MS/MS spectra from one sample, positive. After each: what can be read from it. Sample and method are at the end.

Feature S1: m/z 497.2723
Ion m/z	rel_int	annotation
70.0655	10000	C4H8N+
327.1667	3774	C14H23N4O5+ (loss of C8H14N2O2)
86.0966	2744	C5H12N+
184.0742	2737
230.1138	2512	C9H16N3O4+
104.1072	1664	C5H14NO+
72.0811	1625	C4H10N+
110.0716	1205	C5H8N3+
155.0821	993	C7H11N2O2+
127.0871	869	C6H11N2O+
255.1457	750	C11H19N4O3+
328.1698	685
120.0811	635	C8H10N+
213.1238	598	C10H17N2O3+
268.1659	591	C13H22N3O3+
156.0771	582	C6H10N3O2+
136.0764	550	C8H10NO+
175.1196	532	C6H15N4O2+
272.1717	513	C11H22N5O3+
71.0688	490
384.1872	479	C16H26N5O6+ (loss of C6H11NO)
140.0824	298
102.0551	280
126.0554	279
223.1555	266
310.1408	244
251.1505	241
203.1033	232
84.0446	216
98.0603	216
116.0711	209
105.1105	202
Result: Likely formula C22H36N6O7 ([M+H]+, ion C22H37N6O7+). Retention time: 90 s.

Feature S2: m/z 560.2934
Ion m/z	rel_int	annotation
217.1187	10000	C9H17N2O4+
70.0655	6167	C4H8N+
231.0979	3140	C9H15N2O5+
203.1035	2096	C8H15N2O4+
86.0966	1855	C5H12N+
218.1223	995
199.1086	406	C9H15N2O3+
330.2029	388
140.0712	360
232.1015	347
74.0603	347
168.0660	330
185.0927	290
344.1819	242
71.0688	237
72.0811	211
Result: Likely formula C24H41N5O10 ([M+H]+, ion C24H42N5O10+). Class: Polypeptides. Retention time: 110 s.
Structure candidates for C24H41N5O10 [M+H]+, most likely first: CCC(C)C(NC(=O)C(CCC(=O)O)NC(=O)C(N)C(C)O)C(=O)N1CCCC1C(=O)NC(C(=O)O)C(C)O (in silico), p=0.20; none of these, p=0.80

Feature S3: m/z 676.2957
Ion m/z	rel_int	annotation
70.0655	10000	C4H8N+
361.1721	7002
185.0927	4236	C8H13N2O3+
86.0966	3550	C5H12N+
157.0974	3506	C7H13N2O2+
72.0812	3237	C4H10N+
159.0767	2214	C6H11N2O3+
130.0657	1801	C9H8N+
177.0874	1702	C6H13N2O4+
229.1187	1664	C10H17N2O4+
325.1513	1418
189.0875	1389	C7H13N2O4+
167.0821	1377	C8H11N2O2+
216.1025	1279	C13H14NO2+
201.1242	1254	C9H17N2O3+
215.1396	1054	C10H19N2O3+
84.0446	1052	C4H6NO+
343.1624	1022	C14H23N4O6+
159.0919	1004	C10H11N2+
362.1751	999
316.1298	859	C16H18N3O4+
74.0603	851	C3H8NO+
225.1026	845	C14H13N2O+
187.1446	820	C9H19N2O2+
116.0709	789	C5H10NO2+
129.1027	754	C6H13N2O+
264.1194	657	C9H18N3O6+
187.1083	650	C8H15N2O3+
268.1288	631
161.0921	603	C6H13N2O3+
170.0603	355
120.0810	355
126.0554	349
110.0716	325
299.1030	323
228.0981	319
Result: Likely formula C30H41N7O11 ([M+H]+, ion C30H42N7O11+). Retention time: 112 s.

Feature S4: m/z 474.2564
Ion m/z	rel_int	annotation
86.0966	10000	C5H12N+
244.0931	5757	C9H14N3O5+
216.0982	4021	C8H14N3O4+
102.0552	2917	C4H8NO2+
226.0825	2433	C9H12N3O4+
357.1773	2419	C15H25N4O6+ (loss of C5H11NO2)
231.1707	1935	C11H23N2O3+
199.0722	1907	C8H11N2O4+
87.0555	1807	C3H7N2O+
72.0811	1758	C4H10N+
181.0612	1075	C8H9N2O3+
157.0610	1064	C6H9N2O3+
171.0767	957	C7H11N2O3+
118.0866	904	C5H12NO2+
185.0563	873	C7H9N2O4+
70.0655	812	C4H8N+
84.0446	801	C4H6NO+
245.0969	628
252.1346	565	C12H18N3O3+
298.1399	536	C13H20N3O5+ (loss of C7H16N2O3)
87.1000	531
340.1509	480	C15H22N3O6+ (loss of C5H14N2O2)
227.0668	451	C9H11N2O5+
358.1807	446
88.0395	422	C3H6NO2+
245.0776	407	C9H13N2O6+
215.1392	380
198.0881	368
129.0663	360
116.0710	331
217.1022	324
70.0291	323
230.1135	318
201.1241	300
197.1293	287
253.1186	280
Result: Likely formula C20H35N5O8 ([M+H]+, ion C20H36N5O8+). Retention time: 113 s.
Structure candidates for C20H35N5O8 [M+H]+, most likely first: CC(C)CC(NC(=O)C(CCC(=O)O)NC(=O)C(N)CC(N)=O)C(=O)NC(C(=O)O)C(C)C (in silico), p=0.10; CCC(C)C(NC(=O)C(CCC(=O)O)NC(=O)C(N)CC(N)=O)C(=O)NC(C(=O)O)C(C)C (in silico), p=0.03; none of these, p=0.87

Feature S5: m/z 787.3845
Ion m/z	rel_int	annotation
230.1139	10000	C9H16N3O4+
217.0822	5840	C8H13N2O5+
70.0655	5161	C4H8N+
346.1249	3718
189.0877	3110	C7H13N2O4+
459.2092	1901
86.0966	1586	C5H12N+
72.0811	1311	C4H10N+
213.0877	1202	C9H13N2O4+
102.0552	1104	C4H8NO2+
133.0613	1045	C4H9N2O3+
197.1295	1022	C10H17N2O2+
215.1394	988	C10H19N2O3+
231.1176	936
329.1821	797
243.1344	670	C11H19N2O4+
199.0722	599
154.0502	586	C7H8NO3+
171.0769	584	C7H11N2O3+
347.1287	563
558.2775	544
218.0856	475
259.0924	473	C10H15N2O6+
460.2128	473
60.0448	456	C2H6NO+
126.0554	453	C6H8NO2+
431.2145	453
445.1932	381
84.0445	326
328.1146	311
169.0975	309
187.1084	291
540.2687	270
185.1654	251
190.0912	245
530.2839	244
Result: Likely formula C33H54N8O14 ([M+H]+, ion C33H55N8O14+). Class: Carboxylic acids and derivatives. Retention time: 117 s.
Structure candidates for C33H54N8O14 [M+H]+, most likely first: CCC(C)C(NC(=O)C(CCC(=O)O)NC(=O)C(CCC(=O)O)NC(=O)C(N)CO)C(=O)NC(C(=O)N1CCCC1C(=O)NC(CC(N)=O)C(=O)O)C(C)C (in silico), p=0.11; none of these, p=0.89

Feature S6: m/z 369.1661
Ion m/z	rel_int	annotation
124.0762	10000	C7H10NO+
351.1554	7607	C17H23N2O6+ (loss of H2O)
208.0974	6660	C11H14NO3+ (loss of C6H11NO4)
309.1448	3799	C15H21N2O5+ (loss of C2H4O2)
86.0966	3611	C5H12N+
70.0655	2527	C4H8N+
148.0762	2500	C9H10NO+
249.1236	2404	C13H17N2O3+ (loss of C4H8O4)
250.1075	1700	C13H16NO4+ (loss of C4H9NO3)
72.0811	1539	C4H10N+
352.1589	1477
176.0710	1425	C10H10NO2+ (loss of C7H15NO5)
110.0715	1360
125.0795	1321
120.0812	1215	C8H10N+
308.1369	1215	C15H20N2O5+•
190.0869	1125	C11H12NO2+ (loss of C6H13NO5)
136.0762	1086	C8H10NO+
333.1450	1002	C17H21N2O5+ (loss of 2 H2O)
164.0707	877	C9H10NO2+
293.1136	845	C14H17N2O5+ (loss of C3H8O2)
84.0810	821	C5H10N+
235.1078	780	C12H15N2O3+ (loss of C5H10O4)
196.0976	763	C10H14NO3+ (loss of C7H11NO4)
209.1009	746
139.0509	726	C6H7N2O2+
326.1689	662
182.0820	660	C9H12NO3+ (loss of C8H13NO4)
310.1487	660
323.1611	616	C16H23N2O5+ (loss of CH2O2)
289.0977	604
129.1027	530	C6H13N2O+
69.0702	526	C5H9+
138.0919	518	C8H12NO+
369.1663	512	C17H25N2O7+ precursor
267.1342	509	C13H19N2O4+ (loss of C4H6O3)
Result: Tentative composition C17H25N2O7+. Retention time: 122 s.

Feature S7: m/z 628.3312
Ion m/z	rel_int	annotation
70.0655	10000	C4H8N+
415.2193	7817	C18H31N4O7+
155.0819	5566	C7H11N2O2+
284.1244	4583	C12H18N3O5+
186.1244	2275	C8H16N3O2+
243.1343	2164	C11H19N2O4+
416.2226	1842
127.0871	1603	C6H11N2O+
187.0720	1340	C7H11N2O4+
72.0811	1310	C4H10N+
86.0966	1284	C5H12N+
197.1293	1267	C10H17N2O2+
132.1025	854	C6H14NO2+
256.1294	845	C11H18N3O4+
285.1278	673
141.1029	673	C7H13N2O+
159.0766	624	C6H11N2O3+
102.0552	619	C4H8NO2+
302.1351	619	C12H20N3O6+
169.0975	607	C8H13N2O2+
214.1192	543	C9H16N3O3+
71.0689	433
156.0850	431
261.1446	374
318.1669	374
397.2083	343
84.0444	330
187.1084	323
141.0665	311
311.1714	278
300.1557	261
228.1344	220
417.2239	220
225.1239	215
369.2145	210
Result: Likely formula C27H45N7O10 ([M+H]+, ion C27H46N7O10+). Retention time: 124 s.

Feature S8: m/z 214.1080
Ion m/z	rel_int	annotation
165.0550	10000	C9H9O3+ (loss of CH7NO)
155.0706	8687	C8H11O3+ (loss of C2H5NO)
196.0976	6235	C10H14NO3+ (loss of H2O)
154.0866	5854	C8H12NO2+ (loss of C2H4O2)
136.0763	3760	C8H10NO+ (loss of C2H6O3)
70.0655	3240	C4H8N+ (loss of C6H8O4)
116.0709	2688	C5H10NO2+ (loss of C5H6O2)
168.1023	2588	C9H14NO2+ (loss of CH2O2)
124.0762	2208	C7H10NO+ (loss of C3H6O3)
72.0811	2189	C4H10N+ (loss of C6H6O4)
141.0011	1982
156.1021	1598	C8H14NO2+ (loss of C2H2O2)
149.9406	1212
166.0583	1209
197.0815	1198	C10H13O4+ (loss of NH3)
138.0920	1140	C8H12NO+ (loss of C2H4O3)
122.0604	963	C7H8NO+ (loss of C3H8O3)
86.0967	962	C5H12N+ (loss of C5H4O4)
158.0272	941
156.0737	927
197.1009	746
131.9305	744
139.0762	693	C8H11O2+ (loss of C2H5NO2)
81.0701	676	C6H9+ (loss of C4H7NO4)
95.0492	654	C6H7O+ (loss of C4H9NO3)
93.0700	577	C7H9+ (loss of C3H7NO4)
53.0392	571	C4H5+ (loss of C6H11NO4)
88.0759	568	C4H10NO+ (loss of C6H6O3)
108.0811	547	C7H10N+ (loss of C3H6O4)
137.0603	461	C8H9O2+ (loss of C2H7NO2)
74.0967	426	C4H12N+ (loss of C6H4O4)
152.1073	419	C9H14NO+ (loss of CH2O3)
84.0811	416	C5H10N+ (loss of C5H6O4)
67.0546	388
214.1080	383	C10H16NO4+ precursor
95.0858	367
Result: The ion is C10H16NO4+. Retention time: 125 s.

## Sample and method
Species: Mus musculus
MS platform: Q-Exactive
Genotype: Apoe knockout
Material: feces
Study: ApoEKO IHC mousegut
Accession: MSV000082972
